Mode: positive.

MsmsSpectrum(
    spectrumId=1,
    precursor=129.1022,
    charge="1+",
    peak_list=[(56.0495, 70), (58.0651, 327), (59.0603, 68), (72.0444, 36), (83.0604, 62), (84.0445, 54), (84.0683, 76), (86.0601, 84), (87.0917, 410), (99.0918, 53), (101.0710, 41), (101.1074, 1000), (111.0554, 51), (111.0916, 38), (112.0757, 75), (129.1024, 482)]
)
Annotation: Composition C6H13N2O+; not identified further. Retention time: 9.6 min. CE 35.
Fragment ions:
- 129.1024: C6H13N2O+ precursor
- 112.0757: C6H10NO+ loss of NH3
- 101.1074: C5H13N2+ loss of CO
- 101.0710: C4H9N2O+ loss of C2H4
- 99.0918: C5H11N2+ loss of CH2O
- 87.0917: C4H11N2+ loss of C2H2O
- 86.0601: C4H8NO+ loss of C2H5N
- 84.0445: C4H6NO+ loss of C2H7N
- 83.0604: C4H7N2+ loss of C2H6O
- 59.0603: C2H7N2+ loss of C4H6O
- 58.0651: C3H8N+ loss of C3H5NO
- 56.0495: C3H6N+ loss of C3H7NO

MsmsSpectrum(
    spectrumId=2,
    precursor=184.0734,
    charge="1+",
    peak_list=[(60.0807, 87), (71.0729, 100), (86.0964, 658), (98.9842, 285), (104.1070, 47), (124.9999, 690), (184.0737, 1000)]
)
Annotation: Composition C5H15NO4P+; not identified further. Retention time: 9.6 min. CE 35.
Fragment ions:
- 184.0737: C5H15NO4P+ precursor
- 124.9999: C2H6O4P+ loss of C3H9N
- 104.1070: C5H14NO+ loss of HPO3
- 98.9842: H4O4P+ loss of C5H11N
- 86.0964: C5H12N+ loss of H3PO4
- 60.0807: C3H10N+ loss of C2H5O4P

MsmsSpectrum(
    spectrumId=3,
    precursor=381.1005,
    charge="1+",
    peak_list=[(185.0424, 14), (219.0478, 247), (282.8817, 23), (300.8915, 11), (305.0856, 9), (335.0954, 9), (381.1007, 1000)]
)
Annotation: Level 2: Lactobionic acid | C12H22O12 | [M+Na]+ | O=C(O)C(O)C(O)C(OC1OC(CO)C(O)C(O)C1O)C(O)CO A positional isomer or stereoisomer could give the same spectrum. Compound class: Fatty Acyls. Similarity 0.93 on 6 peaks. Retention time: 9.5 min. CE 35.
Fragment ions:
- 381.1007: C12H22NaO12+ precursor
- 335.0954: C11H20NaO10+ loss of CH2O2
- 219.0478: C6H12NaO7+ loss of C6H10O5
- 185.0424: C6H10NaO5+ loss of C6H12O7

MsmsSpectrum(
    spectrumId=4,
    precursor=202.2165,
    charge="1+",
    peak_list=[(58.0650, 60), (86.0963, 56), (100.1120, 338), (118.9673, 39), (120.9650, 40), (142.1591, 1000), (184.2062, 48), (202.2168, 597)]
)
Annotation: Ion C12H28NO+, likely [M+H]+ of C12H27NO; structure open. Likely class: Organonitrogen compounds. Retention time: 9.6 min. CE 35.
Fragment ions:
- 202.2168: C12H28NO+ precursor
- 184.2062: C12H26N+ loss of H2O
- 142.1591: C9H20N+ loss of C3H8O
- 100.1120: C6H14N+ loss of C6H14O
- 86.0963: C5H12N+ loss of C7H16O
- 58.0650: C3H8N+ loss of C9H20O
Possible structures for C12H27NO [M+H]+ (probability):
- 15% 4-(dibutylamino)butan-2-ol, CCCCN(CCCC)CCC(C)O (in silico)
- 85% something else

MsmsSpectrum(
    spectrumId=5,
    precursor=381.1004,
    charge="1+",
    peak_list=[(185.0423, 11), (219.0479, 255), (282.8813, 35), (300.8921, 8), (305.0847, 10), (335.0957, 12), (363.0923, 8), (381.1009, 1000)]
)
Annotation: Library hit: Lactobionic acid; C12H22O12; [M+Na]+; O=C(O)C(O)C(O)C(OC1OC(CO)C(O)C(O)C1O)C(O)CO. Stereochemistry is not determined. Class: Lipids and lipid-like molecules > Fatty Acyls. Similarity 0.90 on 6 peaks. Retention time: 9.6 min. CE 35.
Fragment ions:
- 381.1009: C12H22NaO12+ precursor
- 335.0957: C11H20NaO10+ loss of CH2O2
- 305.0847: C10H18NaO9+ loss of C2H4O3
- 219.0479: C6H12NaO7+ loss of C6H10O5
- 185.0423: C6H10NaO5+ loss of C6H12O7

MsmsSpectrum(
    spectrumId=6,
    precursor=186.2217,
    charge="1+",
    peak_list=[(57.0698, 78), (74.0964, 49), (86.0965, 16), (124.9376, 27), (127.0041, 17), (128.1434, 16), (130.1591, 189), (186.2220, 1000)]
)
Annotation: Neutral formula C12H27N ([M+H]+); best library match Tributylamine, SMILES CCCCN(CCCC)CCCC. Regioisomers cannot be ruled out by MS2. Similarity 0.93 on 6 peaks. Retention time: 9.6 min. CE 35.
Fragment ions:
- 186.2220: C12H28N+ precursor
- 130.1591: C8H20N+ (*N(CCCC)CCCC)
- 128.1434: C8H18N+ (*N(CCCC)CCCC)
- 86.0965: C5H12N+ loss of C7H16
- 74.0964: C4H12N+ loss of C8H16
- 57.0698: C4H9+ (*CCCC)

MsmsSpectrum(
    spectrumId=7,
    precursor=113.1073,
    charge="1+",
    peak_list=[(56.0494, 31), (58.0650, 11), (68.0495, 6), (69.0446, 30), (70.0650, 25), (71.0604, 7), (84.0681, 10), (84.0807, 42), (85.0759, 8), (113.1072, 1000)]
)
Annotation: Formula C6H12N2, ion [M+H]+. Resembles 1,4-Diazabicyclo[2.2.2]octane (C1CN2CCN1CC2) but not peak for peak; possibly an isomer. (Organoheterocyclic compounds / Diazinanes). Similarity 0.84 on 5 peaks. Retention time: 9.6 min. CE 35.
Fragment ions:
- 113.1072: C6H13N2+ precursor
- 84.0807: C5H10N+ loss of CH3N
- 70.0650: C4H8N+ loss of C2H5N
- 58.0650: C3H8N+ loss of C3H5N
- 56.0494: C3H6N+ loss of C3H7N

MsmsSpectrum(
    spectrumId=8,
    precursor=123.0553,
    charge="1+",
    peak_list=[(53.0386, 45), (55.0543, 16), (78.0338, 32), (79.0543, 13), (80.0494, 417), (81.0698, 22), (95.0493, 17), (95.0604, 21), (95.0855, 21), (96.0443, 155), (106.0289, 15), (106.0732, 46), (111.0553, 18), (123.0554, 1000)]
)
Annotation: Nicotinamide, C6H6N2O, [M+H]+, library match (level 2). SMILES NC(=O)c1cccnc1. Compound class: Organoheterocyclic compounds > Pyridines and derivatives. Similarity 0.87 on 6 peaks. Retention time: 9.6 min. CE 35.
Fragment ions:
- 123.0554: C6H7N2O+ precursor
- 106.0289: C6H4NO+ loss of NH3
- 96.0443: C5H6NO+ loss of HCN
- 80.0494: C5H6N+ loss of HNCO
- 78.0338: C5H4N+ loss of CH3NO
- 53.0386: C4H5+ loss of C2H2N2O

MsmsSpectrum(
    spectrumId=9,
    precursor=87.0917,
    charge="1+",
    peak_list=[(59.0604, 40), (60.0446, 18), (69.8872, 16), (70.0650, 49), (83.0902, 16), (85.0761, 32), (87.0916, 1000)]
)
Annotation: Composition C4H11N2+; not identified further. Retention time: 9.6 min. CE 35.
Fragment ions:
- 87.0916: C4H11N2+ precursor
- 70.0650: C4H8N+ loss of NH3
- 59.0604: C2H7N2+ loss of C2H4

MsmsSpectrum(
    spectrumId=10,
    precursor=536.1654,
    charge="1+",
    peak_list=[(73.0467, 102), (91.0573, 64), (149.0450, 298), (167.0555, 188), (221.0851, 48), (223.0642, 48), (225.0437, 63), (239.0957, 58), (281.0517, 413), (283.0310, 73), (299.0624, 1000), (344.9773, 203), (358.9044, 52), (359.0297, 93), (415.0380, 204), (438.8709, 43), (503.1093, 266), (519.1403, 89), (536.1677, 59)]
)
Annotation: Unknown. Retention time: 9.6 min. CE 35.

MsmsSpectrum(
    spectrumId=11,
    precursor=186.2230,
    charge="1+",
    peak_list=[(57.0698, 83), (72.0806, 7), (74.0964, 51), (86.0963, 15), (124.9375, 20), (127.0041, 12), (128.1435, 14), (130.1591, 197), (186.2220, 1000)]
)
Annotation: Composition C12H28N+; not identified further. Likely class: Organonitrogen compounds. Retention time: 9.6 min. CE 35.
Fragment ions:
- 186.2220: C12H28N+ precursor
- 130.1591: C8H20N+ loss of C4H8
- 128.1435: C8H18N+ loss of C4H10
- 86.0963: C5H12N+ loss of C7H16
- 74.0964: C4H12N+ loss of C8H16
- 57.0698: C4H9+ loss of C8H19N

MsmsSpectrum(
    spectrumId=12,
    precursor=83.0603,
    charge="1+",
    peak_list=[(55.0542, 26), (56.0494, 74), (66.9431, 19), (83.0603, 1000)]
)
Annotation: Composition C4H7N2+; not identified further. May be an in-source fragment. Retention time: 9.5 min. CE 35.
Fragment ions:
- 83.0603: C4H7N2+ precursor
- 56.0494: C3H6N+ loss of HCN

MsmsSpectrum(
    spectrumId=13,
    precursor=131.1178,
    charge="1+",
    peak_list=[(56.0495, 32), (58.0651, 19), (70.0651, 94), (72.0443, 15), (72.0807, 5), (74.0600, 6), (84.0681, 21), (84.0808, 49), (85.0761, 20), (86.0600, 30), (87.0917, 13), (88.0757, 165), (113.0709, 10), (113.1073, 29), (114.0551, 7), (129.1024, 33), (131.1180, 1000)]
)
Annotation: [M+H]+ of C6H14N2O. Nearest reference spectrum 1-Piperazineethanol, OCCN1CCNCC1; the fit is partial, so an isomer is as likely. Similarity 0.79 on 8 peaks. Retention time: 9.6 min. CE 35.
Fragment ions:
- 131.1180: C6H15N2O+ precursor
- 113.1073: C6H13N2+ loss of H2O
- 88.0757: C4H10NO+ loss of C2H5N
- 84.0808: C5H10N+ loss of CH5NO
- 70.0651: C4H8N+ loss of C2H7NO
- 58.0651: C3H8N+ loss of C3H7NO
- 56.0495: C3H6N+ loss of C3H9NO

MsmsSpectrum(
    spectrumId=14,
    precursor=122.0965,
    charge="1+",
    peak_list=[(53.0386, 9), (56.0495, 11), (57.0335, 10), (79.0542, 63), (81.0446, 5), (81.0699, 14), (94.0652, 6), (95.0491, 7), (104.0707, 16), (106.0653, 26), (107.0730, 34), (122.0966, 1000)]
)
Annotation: Ion C8H12N+, likely [M+H]+ of C8H11N; structure open. Likely class: Pyridines and derivatives. Retention time: 9.6 min. CE 35.
Fragment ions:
- 122.0966: C8H12N+ precursor
- 107.0730: C7H9N+•
- 106.0653: C7H8N+ loss of CH4
- 94.0652: C6H8N+ loss of C2H4
- 81.0699: C6H9+ loss of C2H3N
- 79.0542: C6H7+ loss of C2H5N
- 56.0495: C3H6N+ loss of C5H6
- 53.0386: C4H5+ loss of C4H7N
Possible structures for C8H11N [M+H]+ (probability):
- 41% 2,4,6-Trimethylpyridine, Cc1cc(C)nc(C)c1
- 6% 2,3,6-trimethylpyridine, Cc1ccc(C)c(C)n1
- 53% something else

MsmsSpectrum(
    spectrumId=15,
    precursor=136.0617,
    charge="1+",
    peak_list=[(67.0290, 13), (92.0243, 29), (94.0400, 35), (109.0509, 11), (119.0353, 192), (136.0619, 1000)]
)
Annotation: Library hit: Adenine; C5H5N5; [M+H]+; Nc1ncnc2[nH]cnc12. No standard was run, so an isomer is possible. Class: Organoheterocyclic compounds / Imidazopyrimidines. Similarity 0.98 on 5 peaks. Retention time: 9.6 min. CE 35.
Fragment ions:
- 136.0619: C5H6N5+ precursor
- 119.0353: C5H3N4+ loss of NH3
- 109.0509: C4H5N4+ loss of HCN
- 94.0400: C4H4N3+ loss of CH2N2
- 92.0243: C4H2N3+ loss of CH4N2
- 67.0290: C3H3N2+ loss of C2H3N3

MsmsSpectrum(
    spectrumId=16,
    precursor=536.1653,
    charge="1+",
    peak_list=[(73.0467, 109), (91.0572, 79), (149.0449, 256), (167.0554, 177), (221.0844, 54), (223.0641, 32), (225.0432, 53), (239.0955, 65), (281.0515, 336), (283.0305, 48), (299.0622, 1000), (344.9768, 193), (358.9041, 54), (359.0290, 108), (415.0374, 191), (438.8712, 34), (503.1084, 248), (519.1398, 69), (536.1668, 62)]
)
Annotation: Unassigned. Retention time: 9.5 min. CE 35.

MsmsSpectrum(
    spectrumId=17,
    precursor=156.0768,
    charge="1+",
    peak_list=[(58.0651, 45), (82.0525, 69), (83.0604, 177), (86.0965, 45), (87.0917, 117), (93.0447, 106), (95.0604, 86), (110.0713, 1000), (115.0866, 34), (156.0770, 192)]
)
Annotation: [M+H]+, C6H9N3O2, NC(Cc1cnc[nH]1)C(=O)O, histidine [level 2]. (Organic acids and derivatives > Carboxylic acids and derivatives). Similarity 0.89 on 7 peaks. Retention time: 9.6 min. CE 35.
Fragment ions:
- 156.0770: C6H10N3O2+ precursor
- 110.0713: C5H8N3+ histidine immonium
- 95.0604: C5H7N2+ loss of CH3NO2
- 93.0447: C5H5N2+ loss of CH5NO2
- 83.0604: C4H7N2+ (*Cc1cnc[nH]1)

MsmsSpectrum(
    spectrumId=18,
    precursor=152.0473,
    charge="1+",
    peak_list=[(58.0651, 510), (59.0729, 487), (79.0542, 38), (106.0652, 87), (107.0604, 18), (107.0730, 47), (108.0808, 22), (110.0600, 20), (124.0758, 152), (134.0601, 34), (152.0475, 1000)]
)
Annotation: Composition C6H11KNO+; not identified further. Another ion of the same compound would help confirm this. Retention time: 9.6 min. CE 35.
Fragment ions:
- 152.0475: C6H11KNO+ precursor
- 79.0542: C6H7+ loss of H4KNO
- 58.0651: C3H8N+ loss of C3H3KO

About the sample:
Organism: Homo sapiens
MS platform: Thermo Orbitrap Fusion Lumos Tribrid
Sample: method: HILIC positive mode; material: pre-infusion CD19 CAR-T cells; clinical group: leukemia; outcome: Short term responders; sample source: CAR-T cells
Dataset: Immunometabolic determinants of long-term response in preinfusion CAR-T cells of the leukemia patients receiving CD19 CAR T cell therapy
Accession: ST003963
